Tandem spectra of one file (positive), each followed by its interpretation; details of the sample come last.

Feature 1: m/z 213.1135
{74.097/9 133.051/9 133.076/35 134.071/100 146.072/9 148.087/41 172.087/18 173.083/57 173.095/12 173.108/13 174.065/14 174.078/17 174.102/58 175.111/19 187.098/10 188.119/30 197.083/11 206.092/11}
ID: Composition C12H13N4+; not identified further. Another ion of the same compound would help confirm this. (p = 0.96). It comes off at 704 s.

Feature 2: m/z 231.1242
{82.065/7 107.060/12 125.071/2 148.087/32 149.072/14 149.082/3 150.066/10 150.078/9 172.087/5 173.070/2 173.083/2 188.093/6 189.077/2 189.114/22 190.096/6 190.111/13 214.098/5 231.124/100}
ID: Ion C12H15N4O+, likely [M+H]+ of C12H14N4O; structure open. (p = 0.74). It comes off at 704 s.

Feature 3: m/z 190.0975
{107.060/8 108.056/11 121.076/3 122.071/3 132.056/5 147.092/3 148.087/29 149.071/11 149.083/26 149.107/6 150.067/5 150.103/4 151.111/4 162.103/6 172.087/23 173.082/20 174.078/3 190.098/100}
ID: Composition C10H12N3O+; not identified further. (p = 1.00). It comes off at 706 s.

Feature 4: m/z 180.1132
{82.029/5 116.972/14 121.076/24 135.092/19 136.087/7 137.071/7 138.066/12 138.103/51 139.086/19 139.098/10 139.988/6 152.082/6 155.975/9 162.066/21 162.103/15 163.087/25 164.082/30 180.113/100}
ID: Composition C9H14N3O+; not identified further. (p = 0.99). It comes off at 705 s.

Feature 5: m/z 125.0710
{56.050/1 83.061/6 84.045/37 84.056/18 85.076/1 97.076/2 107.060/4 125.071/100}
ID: Composition C6H9N2O+; not identified further. (p = 1.00). It comes off at 706 s.

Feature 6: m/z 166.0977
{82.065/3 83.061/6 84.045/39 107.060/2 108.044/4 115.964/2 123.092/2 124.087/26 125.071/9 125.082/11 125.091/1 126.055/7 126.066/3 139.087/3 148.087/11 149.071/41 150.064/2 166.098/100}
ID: Composition C8H12N3O+; not identified further. (p = 1.00). It comes off at 703 s.

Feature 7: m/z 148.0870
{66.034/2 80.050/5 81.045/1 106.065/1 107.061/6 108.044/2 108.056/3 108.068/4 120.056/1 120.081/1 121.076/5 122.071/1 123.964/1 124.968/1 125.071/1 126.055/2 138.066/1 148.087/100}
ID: Composition C8H10N3+; not identified further. Possibly formed in the source. (p = 1.00). It comes off at 703 s.

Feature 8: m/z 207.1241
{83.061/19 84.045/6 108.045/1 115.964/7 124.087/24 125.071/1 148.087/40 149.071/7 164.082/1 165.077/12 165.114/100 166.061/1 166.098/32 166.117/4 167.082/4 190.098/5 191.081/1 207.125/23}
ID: Composition C10H15N4O+; not identified further. (p = 1.00). It comes off at 702 s.

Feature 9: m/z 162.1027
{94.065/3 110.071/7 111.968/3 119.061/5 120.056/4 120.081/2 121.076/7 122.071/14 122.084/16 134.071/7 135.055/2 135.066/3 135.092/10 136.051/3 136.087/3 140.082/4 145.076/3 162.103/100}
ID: Composition C9H12N3+; not identified further. (p = 1.00). It comes off at 705 s.

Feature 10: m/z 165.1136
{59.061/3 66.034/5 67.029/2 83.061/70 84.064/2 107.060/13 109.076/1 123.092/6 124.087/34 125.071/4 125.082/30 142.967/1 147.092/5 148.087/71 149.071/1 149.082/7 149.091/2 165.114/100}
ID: Composition C8H13N4+; not identified further. (p = 1.00). It comes off at 708 s.

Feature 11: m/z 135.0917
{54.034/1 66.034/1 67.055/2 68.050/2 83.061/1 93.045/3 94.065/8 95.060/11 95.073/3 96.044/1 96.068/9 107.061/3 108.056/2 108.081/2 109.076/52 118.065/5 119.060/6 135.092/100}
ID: Composition C8H11N2+; not identified further. (p = 1.00). It comes off at 707 s.

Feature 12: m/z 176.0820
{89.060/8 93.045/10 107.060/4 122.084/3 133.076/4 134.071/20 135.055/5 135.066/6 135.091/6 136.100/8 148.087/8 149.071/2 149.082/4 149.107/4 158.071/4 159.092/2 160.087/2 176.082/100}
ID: Composition C9H10N3O+; not identified further. (p = 0.99). It comes off at 704 s.

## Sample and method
Instrument: Q Exactive
Run details: run type: blank
Study: SEED - Saliva Dataset
Keywords: saliva, human, SEED
Accession: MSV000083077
